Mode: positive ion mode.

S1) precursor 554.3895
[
183.1490 / 4
199.1799 / 40 "C11H23N2O+"
200.1835 / 5
201.0853 / 4
227.1743 / 36 "C12H23N2O2+"
228.1788 / 5
229.1538 / 100 "C11H21N2O3+"
230.1567 / 13
243.1694 / 21 "C12H23N2O3+"
328.2216 / 8 "C16H30N3O4+"
]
C28H52N5O6+; most likely C28H51N5O6 as [M+H]+. No structure assigned. Class: Polypeptides. Confidence 0.94. tR 289 s.

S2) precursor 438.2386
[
119.0491 / 9 "C8H7O+ (piece *C=Cc1ccc(O)cc1)"
147.0438 / 100 "C9H7O2+ coumaroyl acylium"
148.0467 / 9
203.1171 / 6 "C12H15N2O+"
204.1015 / 70 "C12H14NO2+ (piece *CCCNC(=O)C=Cc1ccc(O)cc1)"
205.1048 / 8
221.1271 / 8 "C12H17N2O2+ (piece *NCCCNC(=O)C=Cc1ccc(O)cc1)"
275.1749 / 21 "C16H23N2O2+ (loss of C9H9NO2)"
292.2011 / 40 "C16H26N3O2+ (loss of C9H6O2)"
438.2372 / 6 "C25H32N3O4+ (precursor)"
]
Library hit: Dicoumaroyl Spermidine; C25H31N3O4; [M+H]+; O=C(C=Cc1ccc(O)cc1)NCCCCNCCCNC(=O)C=Cc1ccc(O)cc1. Compound class: Benzenoids / Benzene and substituted derivatives. tR 245 s.

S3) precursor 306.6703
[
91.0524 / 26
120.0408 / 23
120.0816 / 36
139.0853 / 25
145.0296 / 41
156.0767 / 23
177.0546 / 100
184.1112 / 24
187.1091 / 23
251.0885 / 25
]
Unassigned. tR 188 s.

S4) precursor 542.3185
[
155.0816 / 4 "C7H11N2O2+"
173.0915 / 20 "C7H13N2O3+"
174.0939 / 3
183.0755 / 6 "C8H11N2O3+"
183.1484 / 3
201.0861 / 25 "C8H13N2O4+"
202.0889 / 3
229.1543 / 100 "C11H21N2O3+"
230.1574 / 14
342.2356 / 4
]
C25H44N5O8+; most likely C25H43N5O8 as [M+H]+. No structure assigned. Class: Polypeptides. Confidence 0.98. tR 248 s.

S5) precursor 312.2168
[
109.0992 / 5
123.1167 / 100 "C9H15+ (loss of C8H15NO4)"
124.1179 / 9
133.1007 / 11 "C10H13+ (loss of C7H17NO4)"
144.1007 / 32 "C7H14NO2+ (loss of C10H16O2)"
151.1113 / 24 "C10H15O+ (loss of C7H15NO3)"
157.0475 / 5
253.1430 / 60 "C14H21O4+ (loss of C3H9N)"
254.1451 / 8
312.2159 / 83 "C17H30NO4+ (precursor)"
]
Ion formula C17H30NO4+; adduct and structure open. Confidence 0.93. tR 296 s.
Ranked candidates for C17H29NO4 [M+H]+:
- CC(C)=CCCC(C)=CC(=O)OC(CC(=O)[O-])C[N+](C)(C)C 0.23
- other 0.77

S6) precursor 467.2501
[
120.0800 / 100 "C8H10N+"
176.1067 / 65 "C11H14NO+"
186.0916 / 19 "C12H12NO+"
187.1434 / 80 "C9H19N2O2+"
197.1295 / 26
215.1386 / 20 "C10H19N2O3+"
219.1324 / 39 "C9H19N2O4+"
221.1273 / 94 "C12H17N2O2+"
231.1122 / 57 "C13H15N2O2+"
249.1220 / 43 "C13H17N2O3+"
]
C22H35N4O7+; most likely C22H34N4O7 as [M+H]+. No structure assigned. Class: Polypeptides. Confidence 0.96. tR 206 s.
Ranked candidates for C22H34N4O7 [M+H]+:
- CC(C)CC(NC(=O)C(NC(=O)C(N)Cc1ccccc1)C(C)O)C(=O)NC(CO)C(=O)O (in silico) 0.16
- CCC(C)C(NC(=O)C(NC(=O)C(N)Cc1ccccc1)C(C)O)C(=O)NC(CO)C(=O)O (in silico) 0.07
- other 0.77

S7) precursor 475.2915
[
120.0806 / 25 "C8H10N+"
121.0836 / 3
183.1486 / 3
219.1485 / 12 "C13H19N2O+"
229.1545 / 100 "C11H21N2O3+"
230.1575 / 11
247.1431 / 3
290.1010 / 3
307.1278 / 3
376.2217 / 3
]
C25H39N4O5+; most likely C25H38N4O5 as [M+H]+. No structure assigned. Confidence 1.00. tR 273 s.
Ranked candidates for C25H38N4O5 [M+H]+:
- CCC(C)C(NC(=O)C1CCCN1C(=O)C(Cc1ccccc1)NC(=O)C(N)C(C)C)C(=O)O (in silico) 0.12
- CC(C)CC(NC(=O)C1CCCN1C(=O)C(Cc1ccccc1)NC(=O)C(N)C(C)C)C(=O)O (in silico) 0.05
- other 0.83

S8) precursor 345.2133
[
127.0872 / 54 "C6H11N2O+"
141.1017 / 100 "C7H13N2O+"
155.1171 / 69 "C8H15N2O+ (loss of C7H14N2O4)"
166.0843 / 39 "C7H10N4O+•"
169.0959 / 69 "C8H13N2O2+ (loss of C7H16N2O3)"
183.1114 / 53 "C9H15N2O2+ (loss of C6H14N2O3)"
186.1236 / 87 "C8H16N3O2+ (loss of C7H13NO3)"
187.1088 / 31 "C11H13N3+•"
200.1397 / 58 "C9H18N3O2+ (loss of C6H11NO3)"
201.1225 / 79 "C9H17N2O3+ (loss of C6H12N2O2)"
]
C15H29N4O5+; most likely C15H28N4O5 as [M+H]+. No structure assigned. Confidence 0.96. tR 148 s.

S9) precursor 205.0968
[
115.0538 / 36 "C9H7+ (loss of C2H6N2O2)"
117.0576 / 24 "C8H7N+•"
118.0651 / 100 "C8H8N+ (piece *c1c[nH]c2ccccc12)"
130.0646 / 21 "C9H8N+ indolylmethyl (quinolinium)"
132.0804 / 26 "C9H10N+ (piece *Cc1c[nH]c2ccccc12)"
142.0647 / 29 "C10H8N+ (loss of CH5NO2)"
143.0722 / 54 "C10H9N+•"
144.0796 / 50 "C10H10N+ (loss of CH3NO2)"
146.0597 / 96 "C9H8NO+ (loss of C2H5NO)"
170.0591 / 22 "C11H8NO+ (loss of H2O + NH3)"
]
Putatively Tryptophan (C11H12N2O2, [M+H]+): NC(Cc1c[nH]c2ccccc12)C(=O)O. Compound class: Organoheterocyclic compounds / Indoles and derivatives. tR 64 s.

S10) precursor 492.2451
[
159.0919 / 16 "C10H11N2+"
159.1123 / 100 "C7H15N2O2+"
187.1074 / 40 "C8H15N2O3+"
188.0699 / 95 "C11H10NO2+"
189.0737 / 14
205.0967 / 74 "C11H13N2O2+"
245.0910 / 13 "C13H13N2O3+"
288.1544 / 11 "C12H22N3O5+"
306.1439 / 58 "C15H20N3O4+ (loss of C8H14N2O3)"
437.2334 / 16
]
C23H34N5O7+; most likely C23H33N5O7 as [M+H]+. No structure assigned. Confidence 0.98. tR 219 s.
Ranked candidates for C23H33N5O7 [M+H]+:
- CC(C)C(NC(=O)C(N)CO)C(=O)NC(C(=O)NC(Cc1c[nH]c2ccccc12)C(=O)O)C(C)O (in silico) 0.21
- other 0.79

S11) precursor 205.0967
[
115.0541 / 39 "C9H7+ (loss of C2H6N2O2)"
117.0577 / 24 "C8H7N+•"
118.0650 / 99 "C8H8N+ (piece *c1c[nH]c2ccccc12)"
132.0805 / 32 "C9H10N+ (piece *Cc1c[nH]c2ccccc12)"
142.0643 / 27 "C10H8N+ (loss of CH5NO2)"
143.0724 / 62 "C10H9N+•"
144.0797 / 46 "C10H10N+ (loss of CH3NO2)"
146.0598 / 100 "C9H8NO+ (loss of C2H5NO)"
170.0593 / 23 "C11H8NO+ (loss of H2O + NH3)"
188.0703 / 21 "C11H10NO2+ (loss of NH3)"
]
[M+H]+ of Tryptophan (C11H12N2O2); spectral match. NC(Cc1c[nH]c2ccccc12)C(=O)O. Belongs to Organoheterocyclic compounds / Indoles and derivatives. tR 65 s.

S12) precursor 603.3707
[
143.1174 / 70 "C7H15N2O+"
171.0762 / 30 "C7H11N2O3+"
171.1121 / 100 "C8H15N2O2+"
173.1281 / 33 "C8H17N2O2+"
201.1230 / 32 "C9H17N2O3+"
245.1849 / 30 "C12H25N2O3+"
272.1605 / 30 "C12H22N3O4+"
284.1594 / 28 "C13H22N3O4+"
323.1705 / 47
341.1822 / 73 "C15H25N4O5+"
]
C27H51N6O9+; most likely C27H50N6O9 as [M+H]+. No structure assigned. Class: Carboxylic acids and derivatives. Confidence 0.97. tR 251 s.

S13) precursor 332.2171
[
105.0654 / 6 "C3H9N2O2+"
114.0911 / 5 "C6H12NO+"
120.0785 / 5
128.1074 / 15 "C7H14NO+"
129.1072 / 4
173.1278 / 100 "C8H17N2O2+ (loss of C7H13NO3)"
174.1308 / 13
175.1340 / 4
180.1072 / 4
201.1221 / 4 "C9H17N2O3+ (loss of C6H13NO2)"
]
C15H30N3O5+; most likely C15H29N3O5 as [M+H]+. No structure assigned. Class: Carboxylic acids and derivatives. Confidence 0.92. tR 201 s.

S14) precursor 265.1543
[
103.0521 / 20
120.0806 / 100 "C8H10N+ (loss of C6H11NO3)"
121.0827 / 11
143.0648 / 4
158.0962 / 4 "C11H12N+ (loss of C3H9NO3)"
162.0546 / 4
172.1109 / 4 "C12H14N+ (loss of C2H7NO3)"
178.0485 / 4 "C9H8NO3+ (loss of C5H13N)"
188.1145 / 4
215.1164 / 3
]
C14H21N2O3+; most likely C14H20N2O3 as [M+H]+. No structure assigned. Class: Carboxylic acids and derivatives. Confidence 0.95. tR 93 s.
Ranked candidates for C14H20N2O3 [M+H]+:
- Phenylalanylvaline, CC(C)C(NC(=O)C(N)Cc1ccccc1)C(=O)O 0.24
- other 0.76

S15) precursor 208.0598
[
91.0543 / 3
107.0482 / 5 "C7H7O+ (loss of C3H3NO3)"
116.0495 / 21 "C8H6N+ (loss of C2H4O4)"
117.0494 / 4
134.0595 / 23 "C8H8NO+ (loss of C2H2O3)"
144.0441 / 44 "C9H6NO+ (loss of CH2O2 + H2O)"
145.0451 / 5
148.0389 / 15 "C8H6NO2+ (loss of C2H4O2)"
162.0544 / 100 "C9H8NO2+ (loss of CH2O2)"
163.0572 / 17
]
C10H10NO4+; most likely C10H9NO4 as [M+H]+. No structure assigned. Class: Indoles and derivatives. Confidence 0.98. tR 117 s.
Ranked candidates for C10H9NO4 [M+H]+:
- 2-(7-hydroxy-2-oxo-1,3-dihydroindol-3-yl)acetic acid, O=C(O)CC1C(=O)Nc2c(O)cccc21 0.14
- 2-(6-hydroxy-2-oxo-1,3-dihydroindol-3-yl)acetic acid, O=C(O)CC1C(=O)Nc2cc(O)ccc21 0.05
- 2-(5-hydroxy-2-oxo-1,3-dihydroindol-3-yl)acetic acid, O=C(O)CC1C(=O)Nc2ccc(O)cc21 (in silico) 0.03
- other 0.78

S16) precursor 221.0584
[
103.0532 / 15 "C8H7+ (loss of C2H3ClN4)"
105.0693 / 23 "C8H9+ (loss of C2HClN4)"
107.0581 / 9
108.0678 / 59 "C6H8N2+•"
120.0806 / 100 "C8H10N+ (loss of C2ClN3)"
159.0798 / 12
166.0854 / 13
185.0808 / 76 "C10H9N4+ (loss of HCl)"
186.0895 / 67 "C10H10N4+•"
221.0590 / 24 "C10H10ClN4+ (precursor)"
]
Tentative composition C10H10ClN4+. Confidence 0.74. tR 50 s.

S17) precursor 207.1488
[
115.0543 / 30 "C9H7+ (loss of C3H12N2O)"
117.0572 / 27 "C8H7N+•"
118.0650 / 100 "C8H8N+ (loss of C4H11NO)"
130.0648 / 21 "C9H8N+ (loss of C3H11NO)"
132.0798 / 24 "C9H10N+ (loss of C3H9NO)"
142.0644 / 35
143.0724 / 54 "C10H9N+•"
144.0796 / 43 "C10H10N+ (loss of C2H9NO)"
146.0598 / 93
170.0589 / 29
]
C12H19N2O+; most likely C12H18N2O as [M+H]+. No structure assigned. Confidence 0.96. tR 70 s.

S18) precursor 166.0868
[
91.0540 / 5 "C7H7+ benzyl/tropylium"
93.0693 / 3
102.0459 / 3
103.0548 / 95 "C8H7+ (loss of CH5NO2)"
104.0576 / 11
110.0351 / 2
118.0646 / 4
119.0720 / 4
120.0813 / 100 "C8H10N+ phenylalanine immonium"
121.0837 / 10
]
Phenylalanine, NC(Cc1ccccc1)C(=O)O; C9H11NO2, [M+H]+. No standard was run. Class: Carboxylic acids and derivatives. Confidence 0.93. tR 32 s.
Ranked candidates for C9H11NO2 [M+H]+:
- Phenylalanine, NC(Cc1ccccc1)C(=O)O 0.93
- other 0.07

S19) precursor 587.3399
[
101.0709 / 41 "C4H9N2O+"
183.1124 / 65 "C9H15N2O2+"
197.1286 / 31 "C10H17N2O2+"
201.1231 / 100 "C9H17N2O3+"
211.1077 / 45 "C10H15N2O3+"
214.1551 / 38 "C10H20N3O2+"
229.1172 / 32 "C10H17N2O4+"
339.1662 / 65
341.2169 / 37
357.1763 / 75 "C15H25N4O6+"
]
C26H47N6O9+; most likely C26H46N6O9 as [M+H]+. No structure assigned. Class: Carboxylic acids and derivatives. Confidence 0.98. tR 224 s.

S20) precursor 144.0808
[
91.0536 / 10 "C7H7+ (loss of C3H3N)"
115.0543 / 92 "C9H7+ (loss of CH3N)"
116.0579 / 19
117.0595 / 48
118.0628 / 8
127.0538 / 29 "C10H7+ (loss of NH3)"
128.0511 / 16
129.0530 / 7
142.0641 / 26
144.0793 / 100 "C10H10N+ (precursor)"
]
Ion formula C10H10N+; adduct and structure open. Class: Indoles and derivatives. Confidence 1.00. tR 83 s.

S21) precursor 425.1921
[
116.0704 / 22 "C5H10NO2+"
120.0801 / 33 "C8H10N+"
198.0896 / 29 "C13H12NO+"
246.1131 / 30 "C14H16NO3+ (loss of C6H13NO5)"
264.1222 / 100 "C14H18NO4+ (loss of C6H11NO4)"
265.1245 / 30
341.1488 / 82 "C19H21N2O4+ (loss of CH8O4)"
342.1497 / 21
389.1685 / 55 "C20H25N2O6+ (loss of 2 H2O)"
423.2204 / 28
]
C20H29N2O8+; most likely C20H28N2O8 as [M+H]+. No structure assigned. Class: Carboxylic acids and derivatives. Confidence 0.94. tR 178 s.
Ranked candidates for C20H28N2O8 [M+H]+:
- O=C(CNC(Cc1ccccc1)C(=O)N1CCCC1C(=O)O)C(O)C(O)C(O)CO (in silico) 0.19
- O=C(O)C1CCCN1C(=O)C(Cc1ccccc1)NCC1(O)OC(CO)C(O)C1O (in silico) 0.04
- other 0.77

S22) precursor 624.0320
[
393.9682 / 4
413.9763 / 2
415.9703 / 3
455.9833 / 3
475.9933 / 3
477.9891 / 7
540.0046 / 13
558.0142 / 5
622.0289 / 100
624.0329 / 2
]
No annotation. tR 99 s.

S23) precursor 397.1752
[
117.0688 / 12 "C9H9+"
118.0649 / 17 "C8H8N+"
144.0794 / 8 "C10H10N+"
162.0907 / 7 "C10H12NO+"
164.0692 / 14 "C9H10NO2+"
190.0855 / 100 "C11H12NO2+"
191.0891 / 12
351.1696 / 80 "C21H23N2O3+ (loss of CH2O2)"
352.1726 / 19
397.1762 / 11 "C22H25N2O5+ (precursor)"
]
Level 3: C22H24N2O5 | [M+H]+ | Benazeprilat or isomer | O=C(O)CN1C(=O)C(NC(CCc2ccccc2)C(=O)O)CCc2ccccc21. Compound class: Organic acids and derivatives > Carboxylic acids and derivatives. tR 272 s.

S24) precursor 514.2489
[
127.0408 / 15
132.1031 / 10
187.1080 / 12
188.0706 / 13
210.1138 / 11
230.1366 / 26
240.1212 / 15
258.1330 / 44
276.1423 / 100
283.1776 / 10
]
No annotation. tR 57 s.

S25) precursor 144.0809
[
91.0543 / 19 "C7H7+ (loss of C3H3N)"
115.0543 / 100 "C9H7+ (loss of CH3N)"
116.0576 / 21
117.0584 / 75
118.0647 / 10
127.0538 / 23 "C10H7+ (loss of NH3)"
128.0493 / 28 "C9H6N+ (loss of CH4)"
129.0524 / 9
142.0648 / 34
144.0795 / 100 "C10H10N+ (precursor)"
]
Ion formula C10H10N+; adduct and structure open. Class: Indoles and derivatives. Confidence 1.00. tR 82 s.

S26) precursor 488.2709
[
132.1013 / 32 "C6H14NO2+"
159.0915 / 26 "C10H11N2+"
159.1114 / 29
183.1120 / 77 "C9H15N2O2+"
197.1271 / 53 "C10H17N2O2+"
201.1234 / 95 "C9H17N2O3+"
211.1068 / 35 "C10H15N2O3+"
229.1163 / 26
242.1487 / 100 "C11H20N3O3+"
243.1345 / 63 "C11H19N2O4+"
]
C21H38N5O8+; most likely C21H37N5O8 as [M+H]+. No structure assigned. Confidence 0.98. tR 192 s.

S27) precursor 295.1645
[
91.0529 / 13
119.0487 / 34 "C8H7O+ (loss of C7H16N2O3)"
128.0697 / 4
136.0758 / 100 "C8H10NO+ (loss of C7H13NO3)"
137.0781 / 7
144.0797 / 4
156.0811 / 4
165.0926 / 5
190.1165 / 3
197.1603 / 4
]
[M+H]+ of C15H22N2O4: H-Tyr-Leu-OH, CC(C)CC(NC(=O)C(N)Cc1ccc(O)cc1)C(=O)O, or an isomer much like it. Class: Carboxylic acids and derivatives. Confidence 0.90. tR 133 s.
Ranked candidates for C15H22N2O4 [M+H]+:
- H-Tyr-Leu-OH, CC(C)CC(NC(=O)C(N)Cc1ccc(O)cc1)C(=O)O 0.38
- H-Tyr-Ile-OH, CCC(C)C(NC(=O)C(N)Cc1ccc(O)cc1)C(=O)O 0.09
- other 0.53

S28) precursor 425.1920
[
116.0704 / 32 "C5H10NO2+"
120.0802 / 26 "C8H10N+"
136.0746 / 25 "C8H10NO+"
198.0895 / 28 "C13H12NO+"
246.1116 / 27 "C14H16NO3+ (loss of C6H13NO5)"
263.1367 / 36 "C14H19N2O3+ (loss of C6H10O5)"
264.1223 / 100 "C14H18NO4+ (loss of C6H11NO4)"
341.1493 / 71 "C19H21N2O4+ (loss of CH8O4)"
389.1688 / 56 "C20H25N2O6+ (loss of 2 H2O)"
390.1703 / 19
]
C20H29N2O8+; most likely C20H28N2O8 as [M+H]+. No structure assigned. Class: Carboxylic acids and derivatives. Confidence 0.95. tR 175 s.
Ranked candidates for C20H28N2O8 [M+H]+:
- O=C(CNC(Cc1ccccc1)C(=O)N1CCCC1C(=O)O)C(O)C(O)C(O)CO (in silico) 0.19
- O=C(O)C1CCCN1C(=O)C(Cc1ccccc1)NCC1(O)OC(CO)C(O)C1O (in silico) 0.04
- other 0.77

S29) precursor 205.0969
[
115.0539 / 26 "C9H7+ (loss of C2H6N2O2)"
117.0578 / 22 "C8H7N+•"
118.0649 / 99 "C8H8N+ (piece *c1c[nH]c2ccccc12)"
132.0807 / 30 "C9H10N+ (piece *Cc1c[nH]c2ccccc12)"
142.0648 / 24 "C10H8N+ (loss of CH5NO2)"
143.0723 / 57 "C10H9N+•"
144.0798 / 45 "C10H10N+ (loss of CH3NO2)"
146.0596 / 100 "C9H8NO+ (loss of C2H5NO)"
170.0594 / 24 "C11H8NO+ (loss of H2O + NH3)"
188.0700 / 21 "C11H10NO2+ (loss of NH3)"
]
Tryptophan, C11H12N2O2, [M+H]+, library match (level 2). SMILES NC(Cc1c[nH]c2ccccc12)C(=O)O. Belongs to Indoles and derivatives. tR 55 s.

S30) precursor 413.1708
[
120.0806 / 18 "C8H10N+"
133.0635 / 22 "C9H9O+"
144.0808 / 30 "C10H10N+"
157.1336 / 13 "C8H17N2O+"
164.0686 / 15
190.0860 / 75 "C11H12NO2+"
217.0959 / 15 "C12H13N2O2+ (loss of C10H12O4)"
245.0915 / 49 "C13H13N2O3+ (loss of C9H12O3)"
291.0970 / 100 "C14H15N2O5+ (loss of C8H10O)"
292.0996 / 14
]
C22H25N2O6+; most likely C22H24N2O6 as [M+H]+. No structure assigned. Class: Carboxylic acids and derivatives. Confidence 0.89. tR 227 s.
Ranked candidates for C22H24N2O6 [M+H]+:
- O=C(O)CN1C(=O)C(NC(CC(O)c2ccccc2)C(=O)O)CCc2ccccc21 (in silico) 0.21
- other 0.79

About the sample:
The study covers: Homo sapiens, Rattus norvegicus
Acquired on: maXis
Preparation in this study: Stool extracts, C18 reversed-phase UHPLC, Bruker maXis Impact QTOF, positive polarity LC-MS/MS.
Material: stool
Method: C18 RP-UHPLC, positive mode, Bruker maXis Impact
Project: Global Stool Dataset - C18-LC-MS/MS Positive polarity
Tags: Stool
Accession: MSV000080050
